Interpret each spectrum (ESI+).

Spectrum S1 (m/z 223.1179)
200.972,16;
155.975,28;
117.055,20 [C5H9O3+];
103.075,32 [C5H11O2+];
103.039,100 [C4H7O3+];
89.060,25 [C4H9O2+];
87.044,32 [C4H7O2+];
84.960,15;
73.029,23 [C3H5O2+];
59.050,42 [C3H7O+]
Annotation: C9H19O6+; most likely C9H18O6 as [M+H]+. No structure assigned. Estimated probability 0.97. Elutes at 72 s.
Structure candidates for C9H18O6 [M+H]+, most likely first: COCCOCCOCCOC(=O)CO (in silico), p=0.12; none of these, p=0.88

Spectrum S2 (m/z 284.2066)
256.832,5;
239.149,77 [C10H23O6+ loss of C2H7N];
202.110,5;
195.122,5 [C8H19O5+ loss of C4H11NO];
177.112,6;
133.086,70 [C6H13O3+];
103.039,16 [C4H7O3+];
89.060,100 [C4H9O2+];
87.044,5 [C4H7O2+];
74.931,4
Annotation: C12H30NO6+; most likely C12H26O6 as [M+NH4]+. No structure assigned. Class: Organooxygen compounds. Estimated probability 0.91. Elutes at 74 s.
Structure candidates for C12H26O6 [M+NH4]+, most likely first: 3,6,9,12,15-Pentaoxaheptadecan-1-ol, CCOCCOCCOCCOCCOCCO, p=0.54; none of these, p=0.46

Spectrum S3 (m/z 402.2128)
402.213,52 [precursor];
202.108,100 [C9H16NO4+];
162.077,6 [C6H12NO4+];
156.952,6;
145.050,32 [C6H9O4+];
123.117,32 [C9H15+];
119.153,5
Annotation: C19H32NO8+; most likely C19H31NO8 as [M+H]+. No structure assigned. Class: Carboxylic acids and derivatives. Estimated probability 0.97. Elutes at 76 s.
Structure candidates for C19H31NO8 [M+H]+, most likely first: CC1(C)CC(OC(=O)CCC(=O)O)CC(C)(C)N1CCOC(=O)CCC(=O)O (in silico), p=0.22; none of these, p=0.78

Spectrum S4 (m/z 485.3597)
485.360,88 [precursor];
385.270,8 [C20H37N2O5+];
344.375,6;
302.195,7;
212.821,6;
184.170,54 [C11H22NO+];
123.117,11 [C9H15+];
102.092,100 [C5H12NO+]
Annotation: C26H49N2O6+; most likely C26H48N2O6 as [M+H]+. No structure assigned. Estimated probability 0.98. Elutes at 84 s.
Structure candidates for C26H48N2O6 [M+H]+, most likely first: CC1(C)CC(OC(=O)CCC(=O)OC2CC(C)(C)N(CCO)C(C)(C)C2)CC(C)(C)N1CCO, p=0.49; CCON1C(C)(C)CC(OC(=O)CCC(=O)OC2CC(C)(C)N(OCC)C(C)(C)C2)CC1(C)C, p=0.05; none of these, p=0.46

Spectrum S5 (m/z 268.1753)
240.860,6;
227.060,7;
221.904,6;
145.087,29 [C7H13O3+];
138.979,5;
101.060,100 [C5H9O2+];
89.060,34 [C4H9O2+];
87.045,7 [C4H7O2+];
80.948,21;
73.029,16 [C3H5O2+]
Annotation: C11H26NO6+; most likely C11H22O6 as [M+NH4]+. No structure assigned. Estimated probability 0.98. Elutes at 87 s.

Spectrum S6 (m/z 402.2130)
402.213,36 [precursor];
336.408,2;
228.124,2;
203.111,2;
202.108,100 [C9H16NO4+];
162.076,6 [C6H12NO4+];
145.049,19 [C6H9O4+];
123.117,35 [C9H15+];
84.081,2;
81.070,8 [C6H9+]
Annotation: C19H32NO8+; most likely C19H31NO8 as [M+H]+. No structure assigned. Class: Carboxylic acids and derivatives. Estimated probability 0.98. Elutes at 87 s.
Structure candidates for C19H31NO8 [M+H]+, most likely first: CC1(C)CC(OC(=O)CCC(=O)O)CC(C)(C)N1CCOC(=O)CCC(=O)O (in silico), p=0.22; none of these, p=0.78

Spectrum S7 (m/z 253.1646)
195.123,15 [C8H19O5+ loss of C3H6O];
177.113,5 [C8H17O4+ loss of C3H8O2];
175.097,6;
151.097,8 [C6H15O4+];
133.086,30 [C6H13O3+];
107.070,6 [C4H11O3+];
103.075,5 [C5H11O2+];
89.060,100 [C4H9O2+];
87.044,12 [C4H7O2+];
59.050,17 [C3H7O+]
Annotation: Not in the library, but it fragments like Tetraethyleneglycol monobutyl ether (CCCCOCCOCCOCCOCCO) offset by +1.9793 = +O -CH2. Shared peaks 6, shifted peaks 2. Likely C11H24O6, observed as [M+H]+. Treat the relationship as a lead only. Elutes at 87 s.

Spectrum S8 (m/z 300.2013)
284.179,2;
283.175,39 [C12H27O7+ loss of NH3];
239.149,3;
195.123,4;
177.113,15;
133.086,54 [C6H13O3+];
107.071,1;
90.063,2;
89.060,100 [C4H9O2+];
87.044,2
Annotation: Best structure, with high confidence: Hexaethylene glycol, OCCOCCOCCOCCOCCOCCO (C12H26O7, [M+NH4]+). Class: Organooxygen compounds. Estimated probability 0.95. Elutes at 91 s.
Structure candidates for C12H26O7 [M+NH4]+, most likely first: Hexaethylene glycol, OCCOCCOCCOCCOCCOCCO, p=0.95; none of these, p=0.05

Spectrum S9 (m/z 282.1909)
282.192,15 [precursor];
237.134,44 [C10H21O6+ loss of C2H7N];
147.102,8 [C7H15O3+];
133.086,39 [C6H13O3+];
117.055,51 [C5H9O3+];
103.076,20 [C5H11O2+];
103.039,24 [C4H7O3+];
89.060,100 [C4H9O2+];
87.044,10 [C4H7O2+];
59.050,32 [C3H7O+]
Annotation: C12H28NO6+; most likely C12H24O6 as [M+NH4]+. No structure assigned. Estimated probability 0.92. Elutes at 95 s.
Structure candidates for C12H24O6 [M+NH4]+, most likely first: 18-Crown-6, C1COCCOCCOCCOCCOCCO1, p=0.35; 1,3,6,9,12,15-hexaoxacyclooctadecane, C1COCCOCCOCCOCCOCOC1, p=0.10; none of these, p=0.55

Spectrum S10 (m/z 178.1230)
178.123,100 [precursor];
172.953,5;
160.076,9;
147.045,5;
128.951,8;
119.049,48 [C8H7O+ loss of C3H9N];
91.055,14 [C7H7+ loss of C4H9NO];
88.022,11;
73.029,24;
58.066,22 [C3H8N+]
Annotation: Composition C11H16NO+; not identified further. Estimated probability 1.00. Elutes at 98 s.
Structure candidates for C11H16NO [M]+, most likely first: trimethyl(phenacyl)azanium, C[N+](C)(C)CC(=O)c1ccccc1, p=0.40; (2-formylphenyl)methyl-trimethylazanium, C[N+](C)(C)Cc1ccccc1C=O, p=0.14; (3-formylphenyl)methyl-trimethylazanium, C[N+](C)(C)Cc1cccc(C=O)c1, p=0.10; (4-formylphenyl)methyl-trimethylazanium, C[N+](C)(C)Cc1ccc(C=O)cc1, p=0.03; none of these, p=0.33

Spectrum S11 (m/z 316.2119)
316.212,43 [precursor];
184.170,2;
128.107,4;
123.117,22 [C9H15+];
115.039,4;
103.095,3;
102.091,100 [C5H12NO+];
84.081,3;
81.070,6 [C6H9+];
62.061,5 [C2H8NO+]
Annotation: C16H30NO5+; most likely C16H29NO5 as [M+H]+. No structure assigned. Class: Fatty Acyls. Estimated probability 0.92. Elutes at 99 s.
Structure candidates for C16H29NO5 [M+H]+, most likely first: COC(=O)CCC(=O)OCCN1C(C)(C)CC(O)CC1(C)C, p=0.11; CC1(C)CC(OC(=O)CCCC(=O)O)CC(C)(C)N1CCO (in silico), p=0.03; COC(=O)CCC(=O)OC1CC(C)(C)N(CCO)C(C)(C)C1 (in silico), p=0.03; none of these, p=0.83

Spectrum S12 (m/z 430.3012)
385.245,9 [C17H37O9+ loss of C2H7N];
177.113,24 [C8H17O4+];
176.898,6;
175.097,23 [C8H15O4+];
140.065,5;
137.926,5;
133.086,88 [C6H13O3+];
131.070,35 [C6H11O3+];
89.060,91 [C4H9O2+];
87.044,100 [C4H7O2+]
Annotation: C19H44NO9+; most likely C19H40O9 as [M+NH4]+. No structure assigned. Class: Organooxygen compounds. Estimated probability 0.96. Elutes at 118 s.
Structure candidates for C19H40O9 [M+NH4]+, most likely first: CC(CO)OCC(C)OCC(C)OCCOCCOCCOCCOCCO (in silico), p=0.15; CCCOCCOCCOCCOCCOCCOCCOCCOCCO, p=0.07; CC(C)OCCOCCOCCOCCOCCOCCOCCOCCO, p=0.04; CC(O)COC(C)COC(C)COCCOCCOCCOCCOCCO (in silico), p=0.03; none of these, p=0.71

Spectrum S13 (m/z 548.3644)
447.349,4;
177.112,19 [C8H17O4+];
175.096,4;
147.102,3;
133.086,62 [C6H13O3+];
131.071,7 [C6H11O3+];
103.076,3;
89.060,100 [C4H9O2+];
87.044,31 [C4H7O2+];
59.050,3
Annotation: C24H54NO12+; most likely C24H50O12 as [M+NH4]+. No structure assigned. Class: Organooxygen compounds. Estimated probability 0.93. Elutes at 139 s.
Structure candidates for C24H50O12 [M+NH4]+, most likely first: CCOCCOCCOCCOCCOCCOCCOCCOCCOCCOCCOCCO (in silico), p=0.13; none of these, p=0.87

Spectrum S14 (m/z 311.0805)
311.081,100 [precursor];
245.104,21 [C12H13N4O2+ loss of H2O2S];
218.023,8 [C6H8N3O4S+ loss of C6H7N];
156.077,73 [C6H10N3O2+];
156.012,60 [C6H6NO2S+];
155.070,3 [C8H11O3+];
108.044,27 [C6H6NO+];
92.050,15 [C6H6N+];
89.060,7;
80.948,3
Annotation: Neutral formula C12H14N4O4S ([M+H]+); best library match Sulfadimethoxine, SMILES COc1cc(NS(=O)(=O)c2ccc(N)cc2)nc(OC)n1. Could also be Sulfadoxine (COc1ncnc(NS(=O)(=O)c2ccc(N)cc2)c1OC). Class: Benzene and substituted derivatives. Elutes at 166 s.

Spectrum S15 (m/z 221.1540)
221.153,50 [precursor];
193.159,100 [C13H21O+ loss of CO];
177.091,8 [C11H13O2+ loss of C3H8];
175.115,38;
175.028,8;
161.133,21 [C12H17+ loss of C2H4O2];
123.080,26 [C8H11O+ loss of C6H10O];
121.065,22 [C8H9O+];
119.086,11 [C9H11+];
91.054,8 [C7H7+]
Annotation: Composition C14H21O2+; not identified further. Estimated probability 0.98. Elutes at 167 s.
Structure candidates for C14H20O2 [M+H]+, most likely first: COC=C1CCC2C(C)C(=O)C12C=C(C)C, p=0.07; C=C(C)C=CC12OC1(C)C(=O)CCC2(C)C, p=0.06; COC=C1CCC2(C)CC(=O)C12C=C(C)C, p=0.06; 3,6-ditert-butylcyclohexa-3,5-diene-1,2-dione, CC(C)(C)C1=CC=C(C(C)(C)C)C(=O)C1=O, p=0.04; none of these, p=0.77

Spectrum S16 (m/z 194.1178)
194.118,100 [precursor];
136.048,2;
135.044,56 [C8H7O2+ loss of C3H9N];
107.049,3 [C7H7O+ loss of C4H9NO];
89.060,3;
59.074,1;
58.066,18 [C3H8N+]
Annotation: C11H16NO2+; most likely C11H16NO2 as [M]+. No structure assigned. Estimated probability 0.88. Elutes at 181 s.
Structure candidates for C11H16NO2 [M]+, most likely first: (4-carboxyphenyl)methyl-trimethylazanium, C[N+](C)(C)Cc1ccc(C(=O)O)cc1, p=0.57; (3-carboxyphenyl)methyl-trimethylazanium, C[N+](C)(C)Cc1cccc(C(=O)O)c1, p=0.06; none of these, p=0.37

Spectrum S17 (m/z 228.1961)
228.196,21 [precursor];
175.148,38 [C13H19+ loss of 2 H2O + NH3];
165.164,36 [C12H21+ loss of CH5NO2];
135.117,18 [C10H15+ loss of C3H11NO2];
109.101,81 [C8H13+];
95.086,100 [C7H11+];
83.086,61 [C6H11+];
81.070,45 [C6H9+];
69.070,17 [C5H9+];
67.055,17 [C5H7+]
Annotation: Composition C13H26NO2+; not identified further. Class: Fatty Acyls. Estimated probability 1.00. Elutes at 187 s.

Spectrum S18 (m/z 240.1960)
223.170,31 [C14H23O2+ loss of NH3];
187.148,19 [C14H19+ loss of 2 H2O + NH3];
121.101,41 [C9H13+];
109.101,34 [C8H13+];
107.086,24 [C8H11+];
95.086,100 [C7H11+];
93.070,22 [C7H9+];
89.060,30;
81.070,54 [C6H9+];
67.055,30 [C5H7+]
Annotation: Composition C14H26NO2+; not identified further. Estimated probability 0.99. Elutes at 188 s.

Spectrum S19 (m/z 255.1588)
255.160,52 [precursor];
237.148,12 [C14H21O3+ loss of H2O];
232.929,10;
215.147,8;
209.154,16 [C13H21O2+ loss of CH2O2];
199.097,100 [C10H15O4+ loss of C4H8];
181.086,58 [C10H13O3+ loss of C4H10O];
135.081,9 [C9H11O+];
95.086,8 [C7H11+];
57.070,69 [C4H9+]
Annotation: C14H23O4+; most likely C14H22O4 as [M+H]+. No structure assigned. Estimated probability 0.96. Elutes at 198 s.

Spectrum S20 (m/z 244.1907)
212.165,100 [C12H22NO2+ loss of CH4O];
209.190,29;
191.180,46;
149.133,41 [C11H17+ loss of C2H9NO3];
135.117,32 [C10H15+];
121.101,26 [C9H13+];
97.101,29 [C7H13+];
95.086,28 [C7H11+];
83.086,40 [C6H11+];
69.070,50 [C5H9+]
Annotation: C13H26NO3+; most likely C13H25NO3 as [M+H]+. No structure assigned. Estimated probability 0.93. Elutes at 200 s.

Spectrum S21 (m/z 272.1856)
256.163,4;
255.159,56 [C14H23O4+ loss of NH3];
227.147,11;
196.142,6;
195.138,100 [C12H19O2+ loss of C2H7NO2];
151.148,5 [C11H19+];
149.133,4 [C11H17+];
139.075,5 [C8H11O2+];
109.101,7 [C8H13+];
57.070,4
Annotation: Composition C14H26NO4+; not identified further. Estimated probability 1.00. Elutes at 203 s.

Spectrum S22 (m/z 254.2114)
254.212,100 [precursor];
208.206,43 [C14H26N+ loss of CH2O2];
152.144,19 [C10H18N+];
135.117,20 [C10H15+];
121.101,19 [C9H13+];
109.101,35 [C8H13+];
95.086,39 [C7H11+];
81.070,23 [C6H9+];
69.070,23 [C5H9+];
57.070,21 [C4H9+]
Annotation: Composition C15H28NO2+; not identified further. Estimated probability 0.99. Elutes at 209 s.

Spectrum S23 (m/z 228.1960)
193.159,21 [C13H21O+ loss of H2O + NH3];
175.148,48 [C13H19+ loss of 2 H2O + NH3];
123.117,22 [C9H15+];
109.101,65 [C8H13+];
97.101,33 [C7H13+];
95.086,100 [C7H11+];
83.086,49 [C6H11+];
81.070,51 [C6H9+];
69.070,25 [C5H9+];
67.055,29 [C5H7+]
Annotation: Composition C13H26NO2+; not identified further. Class: Fatty Acyls. Estimated probability 1.00. Elutes at 209 s.

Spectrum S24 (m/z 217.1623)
217.162,100 [precursor];
111.117,9 [C8H15+];
97.101,16 [C7H13+];
91.021,12 [C3H7OS+];
85.101,12 [C6H13+];
83.086,15 [C6H11+];
77.006,25 [C2H5OS+];
71.086,13 [C5H11+];
69.070,23 [C5H9+];
57.070,15 [C4H9+]
Annotation: C12H25OS+; most likely C12H24OS as [M+H]+. No structure assigned. Estimated probability 0.93. Elutes at 209 s.
Structure candidates for C12H24OS [M+H]+, most likely first: CCCCCCCCCCCC=S=O (in silico), p=0.10; none of these, p=0.90

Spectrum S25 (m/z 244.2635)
244.264,100 [precursor];
227.085,2;
96.089,1;
95.086,1 [C7H11+];
85.101,6 [C6H13+];
81.070,1 [C6H9+];
71.086,13 [C5H11+];
62.061,18 [C2H8NO+];
58.066,1 [C3H8N+];
57.070,15 [C4H9+]
Annotation: C15H34NO+; most likely C15H33NO as [M+H]+. No structure assigned. Estimated probability 0.98. Elutes at 215 s.
Structure candidates for C15H33NO [M+H]+, most likely first: 2-(tridecan-2-ylamino)ethanol, CCCCCCCCCCCC(C)NCCO, p=0.15; none of these, p=0.85

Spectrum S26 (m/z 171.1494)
171.149,100 [precursor];
148.977,27;
142.147,37;
130.967,18;
130.061,19;
100.112,63 [C6H14N+ loss of C3H5NO];
89.071,72 [C3H9N2O+ loss of C6H10];
88.953,34;
83.086,14 [C6H11+ loss of C3H8N2O];
72.045,47 [C3H6NO+ loss of C6H13N]
Annotation: C9H19N2O+; most likely C9H18N2O as [M+H]+. No structure assigned. Estimated probability 0.90. Elutes at 221 s.
Structure candidates for C9H18N2O [M+H]+, most likely first: 3-Cyclohexyl-1,1-dimethylurea, CN(C)C(=O)NC1CCCCC1, p=0.33; 1-Cyclohexyl-3-ethylurea, CCNC(=O)NC1CCCCC1, p=0.04; none of these, p=0.63

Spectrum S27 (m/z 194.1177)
194.118,100 [precursor];
179.094,1;
166.087,2;
136.048,2;
135.044,51 [C8H7O2+ loss of C3H9N];
109.101,1;
107.049,2 [C7H7O+ loss of C4H9NO];
89.060,2;
59.074,1;
58.066,15 [C3H8N+]
Annotation: C11H16NO2+; most likely C11H16NO2 as [M]+. No structure assigned. Estimated probability 0.88. Elutes at 224 s.
Structure candidates for C11H16NO2 [M]+, most likely first: (4-carboxyphenyl)methyl-trimethylazanium, C[N+](C)(C)Cc1ccc(C(=O)O)cc1, p=0.57; (3-carboxyphenyl)methyl-trimethylazanium, C[N+](C)(C)Cc1cccc(C(=O)O)c1, p=0.06; none of these, p=0.37

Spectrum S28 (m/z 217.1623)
217.163,100 [precursor];
111.116,8 [C8H15+];
97.101,12 [C7H13+];
83.086,14 [C6H11+];
77.006,18 [C2H5OS+];
71.086,4 [C5H11+];
69.070,20 [C5H9+];
62.990,9 [CH3OS+];
57.070,8 [C4H9+];
55.055,4 [C4H7+]
Annotation: C12H25OS+; most likely C12H24OS as [M+H]+. No structure assigned. Estimated probability 0.90. Elutes at 231 s.
Structure candidates for C12H24OS [M+H]+, most likely first: CCCCCCCCCCCC=S=O (in silico), p=0.10; none of these, p=0.90

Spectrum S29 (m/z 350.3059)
350.306,18 [precursor];
334.282,16;
333.279,100 [C22H37O2+ loss of NH3];
177.091,36 [C11H13O2+];
121.101,22 [C9H13+];
109.101,16 [C8H13+];
95.086,26 [C7H11+];
95.049,14 [C6H7O+];
81.070,20 [C6H9+];
67.055,15 [C5H7+]
Annotation: Composition C22H40NO2+; not identified further. Estimated probability 1.00. Elutes at 238 s.

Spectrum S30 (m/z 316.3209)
316.321,100 [precursor];
276.196,2;
161.096,1;
106.086,28;
102.091,2;
88.076,12;
85.101,5 [C6H13+];
71.086,8 [C5H11+];
70.065,3;
57.070,10 [C4H9+]
Annotation: Composition C19H42NO2+; not identified further. Estimated probability 1.00. Elutes at 239 s.

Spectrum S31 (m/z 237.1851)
237.185,4 [precursor];
195.139,2;
182.127,5;
181.123,100 [C11H17O2+ loss of C4H8];
165.091,1;
137.133,2;
121.101,1;
109.101,2;
95.086,2;
57.070,68 [C4H9+]
Annotation: Composition C15H25O2+; not identified further. Estimated probability 1.00. Elutes at 239 s.

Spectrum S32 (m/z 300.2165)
282.280,5;
255.178,13;
227.129,5 [C12H19O4+ loss of C4H11N];
181.122,91 [C11H17O2+];
153.127,6 [C10H17O+];
95.086,5 [C7H11+];
89.060,5;
81.070,6 [C6H9+];
58.066,7;
57.070,100 [C4H9+]
Annotation: C16H30NO4+; most likely C16H26O4 as [M+NH4]+. No structure assigned. Estimated probability 0.91. Elutes at 246 s.

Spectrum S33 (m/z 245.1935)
245.194,100 [precursor];
105.037,17 [C4H9OS+];
97.101,11 [C7H13+];
85.101,10 [C6H13+];
83.086,16 [C6H11+];
77.006,12 [C2H5OS+];
71.086,12 [C5H11+];
69.070,19 [C5H9+];
62.990,12 [CH3OS+];
57.070,19 [C4H9+]
Annotation: C14H29OS+; most likely C14H28OS as [M+H]+. No structure assigned. Estimated probability 0.80. Elutes at 247 s.

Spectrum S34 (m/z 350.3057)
333.279,100 [C22H37O2+ loss of NH3];
315.268,54 [C22H35O+ loss of H2O + NH3];
135.117,54 [C10H15+];
121.101,69 [C9H13+];
109.101,44 [C8H13+];
107.086,52 [C8H11+];
95.086,80 [C7H11+];
93.070,52 [C7H9+];
81.070,76 [C6H9+];
67.055,44 [C5H7+]
Annotation: Composition C22H40NO2+; not identified further. Estimated probability 1.00. Elutes at 248 s.

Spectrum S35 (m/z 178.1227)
178.122,100 [precursor];
150.028,10;
149.024,19;
119.049,50 [C8H7O+ loss of C3H9N];
118.087,4;
95.086,3 [C7H11+ loss of C4H5NO];
91.054,11 [C7H7+ loss of C4H9NO];
88.022,21;
73.029,19;
58.066,26 [C3H8N+]
Annotation: Composition C11H16NO+; not identified further. Estimated probability 1.00. Elutes at 249 s.
Structure candidates for C11H16NO [M]+, most likely first: trimethyl(phenacyl)azanium, C[N+](C)(C)CC(=O)c1ccccc1, p=0.40; (2-formylphenyl)methyl-trimethylazanium, C[N+](C)(C)Cc1ccccc1C=O, p=0.14; (3-formylphenyl)methyl-trimethylazanium, C[N+](C)(C)Cc1cccc(C=O)c1, p=0.10; (4-formylphenyl)methyl-trimethylazanium, C[N+](C)(C)Cc1ccc(C=O)cc1, p=0.03; none of these, p=0.33

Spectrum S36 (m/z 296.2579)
279.232,89 [C18H31O2+ loss of NH3];
261.221,39 [C18H29O+ loss of H2O + NH3];
147.117,52 [C11H15+];
121.101,27 [C9H13+];
109.101,52 [C8H13+];
99.080,58 [C6H11O+];
95.086,100 [C7H11+];
81.070,80 [C6H9+];
71.086,62 [C5H11+];
67.055,42 [C5H7+]
Annotation: Composition C18H34NO2+; not identified further. Estimated probability 0.99. Elutes at 255 s.

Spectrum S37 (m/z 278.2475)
261.221,62 [C18H29O+ loss of NH3];
135.117,37 [C10H15+];
123.117,36 [C9H15+];
121.101,35 [C9H13+];
121.065,47 [C8H9O+];
109.101,67 [C8H13+];
95.086,98 [C7H11+];
81.070,100 [C6H9+];
67.055,61 [C5H7+];
57.070,66 [C4H9+]
Annotation: Composition C18H32NO+; not identified further. Estimated probability 0.98. Elutes at 258 s.

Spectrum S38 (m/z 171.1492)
171.149,100 [precursor];
148.977,15;
142.147,14;
130.061,32;
100.112,61 [C6H14N+ loss of C3H5NO];
89.071,93 [C3H9N2O+ loss of C6H10];
88.953,12;
83.086,17 [C6H11+ loss of C3H8N2O];
72.045,56 [C3H6NO+ loss of C6H13N];
55.055,11 [C4H7+]
Annotation: C9H19N2O+; most likely C9H18N2O as [M+H]+. No structure assigned. Estimated probability 0.91. Elutes at 260 s.

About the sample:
Source given for the study: environmental samples
Mass spectrometer: Q Exactive
Preparation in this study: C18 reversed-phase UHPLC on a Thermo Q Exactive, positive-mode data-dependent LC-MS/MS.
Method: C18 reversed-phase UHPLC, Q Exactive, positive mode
Title: EMP 500 Metabolomics
